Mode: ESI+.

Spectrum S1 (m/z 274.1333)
# Top (over 50%)
145.0760 [C9H9N2+],130.0652 [C9H8N+]
# High (20 to 50%)
257.1066 [C18H13N2+ loss of NH3]
# Mid (5 to 20%)
274.1334 [C18H16N3+ precursor],118.0649 [C8H8N+],224.8666,121.0647,209.1245,122.0685,177.1786,54.0205
# Low (up to 5%)
120.0258
Identity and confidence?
Likely formula C18H15N3 ([M+H]+, ion C18H16N3+). It comes off at 3.1 min.

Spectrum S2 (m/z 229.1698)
# Top (over 50%)
229.1695 [C15H21N2+ precursor],105.0701 [C8H9+],181.0970
# Mid (5 to 20%)
221.2810,86.0967 [C5H12N+],125.0708,70.0656 [C4H8N+],87.1000
# Low (up to 5%)
201.1098,122.0682
What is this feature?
Ion formula C15H21N2+; adduct and structure open. It comes off at 3.1 min.

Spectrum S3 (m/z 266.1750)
# Top (over 50%)
248.1641 [C15H22NO2+ loss of H2O],266.1744 [C15H24NO3+ precursor],152.0705 [C8H10NO2+]
# High (20 to 50%)
168.1018 [C9H14NO2+ loss of C6H10O],141.0908 [C8H13O2+]
# Mid (5 to 20%)
84.0811 [C5H10N+],126.0916 [C7H12NO+],219.1382 [C14H19O2+ loss of CH5NO],109.0649 [C7H9O+],149.1072,195.1015 [C11H15O3+ loss of C4H9N],224.8547,99.0808 [C6H11O+],81.0704 [C6H9+],221.1537 [C14H21O2+ loss of CH3NO],223.1679,96.0811 [C6H10N+],223.1328 [C13H19O3+ loss of C2H5N]
Best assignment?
Ion formula C15H24NO3+; adduct and structure open. It comes off at 3.2 min.

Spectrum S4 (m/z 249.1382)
# Top (over 50%)
249.1385 [C17H17N2+ precursor],105.0701 [C8H9+]
# Mid (5 to 20%)
224.8696
# Low (up to 5%)
199.9667,200.8405
What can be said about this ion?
Ion formula C17H17N2+; adduct and structure open. It comes off at 3.4 min.

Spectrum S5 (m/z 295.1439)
# Top (over 50%)
121.0649 [C8H9O+],130.0651 [C9H8N+]
# Mid (5 to 20%)
138.0913 [C8H12NO+],295.1439 [C18H19N2O2+ precursor],132.0810 [C9H10N+]
Identity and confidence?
Ion formula C18H19N2O2+; adduct and structure open. Likely class: Indoles and derivatives. It comes off at 3.6 min.

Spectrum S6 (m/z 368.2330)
# Top (over 50%)
74.0969 [C4H12N+]
# High (20 to 50%)
121.0648 [C8H9O+],130.0651 [C9H8N+],295.1439 [C18H19N2O2+ loss of C4H11N],138.0912 [C8H12NO+]
# Mid (5 to 20%)
57.0706 [C4H9+]
Best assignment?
Ion C22H30N3O2+; neutral C22H29N3O2, RDBE 10; structure open. It comes off at 3.6 min.

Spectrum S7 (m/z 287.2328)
# Top (over 50%)
86.0968 [C5H12N+],72.0813 [C4H10N+]
# High (20 to 50%)
188.1643 [C10H22NO2+ loss of C5H9NO]
# Mid (5 to 20%)
224.8434,185.1641 [C10H21N2O+],105.0700 [C8H9+],174.1481 [C9H20NO2+],224.8658
# Low (up to 5%)
99.0104,60.9719,55.0548 [C4H7+],74.0969 [C4H12N+]
Annotation?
Likely formula C15H30N2O3 ([M+H]+, ion C15H31N2O3+). Likely class: Carboxylic acids and derivatives. It comes off at 3.7 min.

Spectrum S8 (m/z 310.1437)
# Top (over 50%)
121.0649 [C8H9O+],292.1328 [C19H18NO2+ loss of H2O]
# Mid (5 to 20%)
277.1093 [C18H15NO2+•],224.8575,93.0703 [C7H9+],115.1526,71.9055
What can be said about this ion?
Likely formula C19H19NO3 ([M+H]+, ion C19H20NO3+). It comes off at 3.9 min.

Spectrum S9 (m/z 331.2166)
# Top (over 50%)
331.2162 [C23H27N2+ precursor],239.1541 [C16H19N2+ loss of C7H8]
# High (20 to 50%)
316.1934 [C22H24N2+•]
# Mid (5 to 20%)
315.1844,272.1424,286.1627
# Low (up to 5%)
310.3265,97.8779
Which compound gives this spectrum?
[M+H]+ of C23H26N2: Leucomalachite green, CN(C)c1ccc(C(c2ccccc2)c2ccc(N(C)C)cc2)cc1. It comes off at 3.9 min.
Chance of each structure for C23H26N2 [M+H]+: Leucomalachite green, CN(C)c1ccc(C(c2ccccc2)c2ccc(N(C)C)cc2)cc1: 0.93 | not listed: 0.07

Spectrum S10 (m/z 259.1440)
# Top (over 50%)
259.1443 [C15H19N2O2+ precursor]
# High (20 to 50%)
244.1205 [C14H16N2O2+•]
# Mid (5 to 20%)
135.0916 [C8H11N2+],70.0656 [C4H8N+],229.0963,142.0319,243.1108
# Low (up to 5%)
69.0343 [C4H5O+]
Best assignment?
Ion formula C15H19N2O2+; adduct and structure open. It comes off at 3.9 min.

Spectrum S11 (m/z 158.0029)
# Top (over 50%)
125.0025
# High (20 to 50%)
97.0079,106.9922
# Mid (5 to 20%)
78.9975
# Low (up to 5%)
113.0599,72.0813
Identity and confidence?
Unassigned. It comes off at 4.2 min.

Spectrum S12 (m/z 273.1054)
# Top (over 50%)
156.0476 [C7H10NOS+],128.0528 [C6H10NS+]
# High (20 to 50%)
84.0813 [C5H10N+]
# Mid (5 to 20%)
273.1053 [C15H17N2OS+ precursor]
Which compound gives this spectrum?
Ion formula C15H17N2OS+; adduct and structure open. It comes off at 4.4 min.

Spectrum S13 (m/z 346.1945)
# Top (over 50%)
74.0970 [C4H12N+]
# High (20 to 50%)
156.0477 [C7H10NOS+]
# Mid (5 to 20%)
273.1053 [C15H17N2OS+ loss of C4H11N],57.0705 [C4H9+]
# Low (up to 5%)
128.0531 [C6H10NS+]
Annotation?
Best formula C19H27N3OS as [M+H]+; not identified further. It comes off at 4.4 min.

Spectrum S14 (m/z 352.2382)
# Top (over 50%)
74.0970 [C4H12N+]
# High (20 to 50%)
130.0651 [C9H8N+],122.0966 [C8H12N+],279.1483
# Mid (5 to 20%)
105.0701 [C8H9+],57.0704 [C4H9+],224.8467
Best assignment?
Formula C22H29N3O ([M+H]+), rings plus double bonds: 10. No structure assigned. It comes off at 4.5 min.

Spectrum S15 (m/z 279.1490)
# Top (over 50%)
130.0651 [C9H8N+],105.0701 [C8H9+]
# High (20 to 50%)
122.0965 [C8H12N+]
# Mid (5 to 20%)
219.0568,279.1467 [C18H19N2O+ precursor],132.0807 [C9H10N+]
Which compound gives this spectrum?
Ion formula C18H19N2O+; adduct and structure open. Likely class: Indoles and derivatives. It comes off at 4.5 min.

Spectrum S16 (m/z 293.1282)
# Top (over 50%)
130.0651 [C9H8N+],136.0757 [C8H10NO+]
# High (20 to 50%)
236.1066 [C16H14NO+ loss of C2H3NO]
# Mid (5 to 20%)
119.0491 [C8H7O+],121.0649 [C8H9O+],91.0544 [C7H7+],248.1072 [C17H14NO+ loss of CH3NO]
Which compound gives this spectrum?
Tentative composition C18H17N2O2+. Possibly formed in the source. It comes off at 4.6 min.

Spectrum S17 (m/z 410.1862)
# Top (over 50%)
136.0757 [C8H10NO+],130.0651 [C9H8N+]
# High (20 to 50%)
236.1068 [C16H14NO+]
# Mid (5 to 20%)
265.1341 [C17H17N2O+],293.1277 [C18H17N2O2+],248.1062,222.0921 [C15H12NO+],171.0918 [C11H11N2+]
# Low (up to 5%)
121.0647 [C8H9O+],119.0493 [C8H7O+]
Identity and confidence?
Likely formula C26H23N3O2 ([M+H]+, ion C26H24N3O2+). Likely class: Indoles and derivatives. It comes off at 4.6 min.
Chance of each structure for C26H23N3O2 [M+H]+: O=C(Cc1c[nH]c2ccccc12)NCC(c1ccc(O)cc1)c1c[nH]c2ccccc12 (in silico): 0.14 | not listed: 0.86

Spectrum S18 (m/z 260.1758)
# Top (over 50%)
70.0406
# Mid (5 to 20%)
91.0546 [C7H7+],220.2369,260.1754 [C15H22N3O+ precursor]
Annotation?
Likely formula C15H21N3O ([M+H]+, ion C15H22N3O+). Likely class: Benzene and substituted derivatives. It comes off at 4.6 min.

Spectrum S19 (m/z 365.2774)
# Top (over 50%)
307.2721 [C17H36N2NaO+ loss of C2H2O2],126.0527 [C4H9NNaO2+],262.2134 [C15H29NNaO+],365.2762 [C19H38N2NaO3+ precursor],240.2319 [C15H30NO+]
# Mid (5 to 20%)
224.8669,307.2399,224.8454,65.8978,67.9438
Best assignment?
Lauramidopropyl betaine, CCCCCCCCCCCC(=O)NCCC[N+](C)(C)CC(=O)[O-] or a close isomer (C19H38N2O3, [M+Na]+). Likely class: Carboxylic acids and derivatives. It comes off at 4.6 min.
Chance of each structure for C19H38N2O3 [M+Na]+: Lauramidopropyl betaine, CCCCCCCCCCCC(=O)NCCC[N+](C)(C)CC(=O)[O-]: 0.93 | not listed: 0.07

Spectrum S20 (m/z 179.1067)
# Top (over 50%)
179.1059 [C11H15O2+ precursor],57.0706 [C4H9+]
# Mid (5 to 20%)
123.0440 [C7H7O2+ loss of C4H8],164.0411,155.9745,132.9577,119.0857 [C9H11+ loss of C2H4O2]
Annotation?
Likely formula C11H14O2 ([M+H]+, ion C11H15O2+). It comes off at 4.7 min.
Chance of each structure for C11H14O2 [M+H]+: 4-tert-Butylbenzoic acid, CC(C)(C)c1ccc(C(=O)O)cc1: 0.32 | 5-tert-butyl-2-hydroxybenzaldehyde, CC(C)(C)c1ccc(O)c(C=O)c1: 0.04 | not listed: 0.64

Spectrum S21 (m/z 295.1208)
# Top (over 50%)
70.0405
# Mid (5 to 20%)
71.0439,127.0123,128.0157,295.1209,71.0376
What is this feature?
Unassigned. It comes off at 4.9 min.

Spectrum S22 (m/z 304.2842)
# Top (over 50%)
304.2845 [C17H38NO3+ precursor],256.2633 [C16H34NO+ loss of CH4O2]
# High (20 to 50%)
74.0606 [C3H8NO+]
# Mid (5 to 20%)
88.0761 [C4H10NO+],122.0813 [C4H12NO3+],56.0501 [C3H6N+],57.0705 [C4H9+],58.0658 [C3H8N+],118.0866 [C5H12NO2+],71.0861 [C5H11+]
# Low (up to 5%)
60.0449 [C2H6NO+],85.1015 [C6H13+],286.2747 [C17H36NO2+ loss of H2O],86.0601 [C4H8NO+]
Which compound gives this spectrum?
Ion formula C17H38NO3+; adduct and structure open. Likely class: Organonitrogen compounds. It comes off at 5.1 min.

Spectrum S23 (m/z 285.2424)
# Top (over 50%)
57.0706 [C4H9+],71.0861 [C5H11+]
# High (20 to 50%)
285.2417 [C17H33O3+ precursor],95.0859 [C7H11+],57.0342 [C3H5O+],85.1017 [C6H13+],69.0704 [C5H9+],81.0704 [C6H9+]
# Mid (5 to 20%)
109.1015 [C8H13+],83.0863 [C6H11+],67.0547 [C5H7+],123.1170 [C9H15+],97.1014 [C7H13+],229.2164 [C14H29O2+ loss of C3H4O],103.0756 [C5H11O2+],55.0548 [C4H7+],89.0601,111.1170 [C8H15+]
Which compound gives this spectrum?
Ion formula C17H33O3+; adduct and structure open. Likely class: Glycerolipids. It comes off at 5.2 min.

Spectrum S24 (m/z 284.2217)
# Top (over 50%)
86.0969 [C5H12N+],132.1019 [C6H14NO2+]
# High (20 to 50%)
219.9032
# Mid (5 to 20%)
252.1136,69.0705 [C5H9+],135.1169 [C10H15+],79.0546 [C6H7+]
# Low (up to 5%)
107.0857 [C8H11+]
What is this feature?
Likely formula C16H29NO3 ([M+H]+, ion C16H30NO3+). Likely class: Carboxylic acids and derivatives. It comes off at 5.4 min.

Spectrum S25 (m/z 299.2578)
# Top (over 50%)
57.0705 [C4H9+],71.0861 [C5H11+],299.2581 [C18H35O3+ precursor]
# High (20 to 50%)
57.0341 [C3H5O+],85.1016 [C6H13+],95.0858 [C7H11+],69.0704 [C5H9+],109.1014 [C8H13+],81.0704 [C6H9+]
# Mid (5 to 20%)
83.0859 [C6H11+],55.0549 [C4H7+],67.0547 [C5H7+],123.1168 [C9H15+],97.1016 [C7H13+],103.0757 [C5H11O2+]
# Low (up to 5%)
133.0645,260.3030,243.2305
Identity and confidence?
Ion formula C18H35O3+; adduct and structure open. Likely class: Glycerolipids. It comes off at 5.4 min.

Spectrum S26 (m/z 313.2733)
# Top (over 50%)
57.0705 [C4H9+],71.0861 [C5H11+]
# High (20 to 50%)
313.2731 [C19H37O3+ precursor],85.1016 [C6H13+],57.0341 [C3H5O+],95.0860 [C7H11+],83.0859 [C6H11+],81.0703 [C6H9+]
# Mid (5 to 20%)
109.1014 [C8H13+],69.0704 [C5H9+],67.0547 [C5H7+],97.1013 [C7H13+],55.0548 [C4H7+],257.2465,123.1171 [C9H15+]
# Low (up to 5%)
103.0757 [C5H11O2+]
Annotation?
Ion formula C19H37O3+; adduct and structure open. Likely class: Glycerolipids. Possibly formed in the source. It comes off at 5.5 min.

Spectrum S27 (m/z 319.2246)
# Top (over 50%)
319.2234 [C18H32NaO3+ precursor]
# High (20 to 50%)
89.0601
# Mid (5 to 20%)
57.0703 [C4H9+],224.8867,71.0861 [C5H11+],176.0462
What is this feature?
Ion formula C18H32NaO3+; adduct and structure open. Another ion of the same compound would help confirm this. It comes off at 5.6 min.

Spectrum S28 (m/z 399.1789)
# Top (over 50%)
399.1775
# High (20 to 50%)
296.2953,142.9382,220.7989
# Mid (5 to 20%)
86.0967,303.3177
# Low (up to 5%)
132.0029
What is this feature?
No confident match or formula. It comes off at 5.7 min.

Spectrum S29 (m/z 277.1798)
# Top (over 50%)
235.1691 [C15H23O2+ loss of C2H2O]
# High (20 to 50%)
277.1799 [C17H25O3+ precursor]
# Mid (5 to 20%)
57.0705 [C4H9+],179.1068 [C11H15O2+ loss of C6H10O]
Identity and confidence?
Ion formula C17H25O3+; adduct and structure open. It comes off at 5.7 min.

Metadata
Sample origin: Escherichia coli
Instrument: Q Exactive HF
Preparation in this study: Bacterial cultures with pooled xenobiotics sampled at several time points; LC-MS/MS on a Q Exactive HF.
This injection: time: time point 2; method: Q Exactive HF
Study: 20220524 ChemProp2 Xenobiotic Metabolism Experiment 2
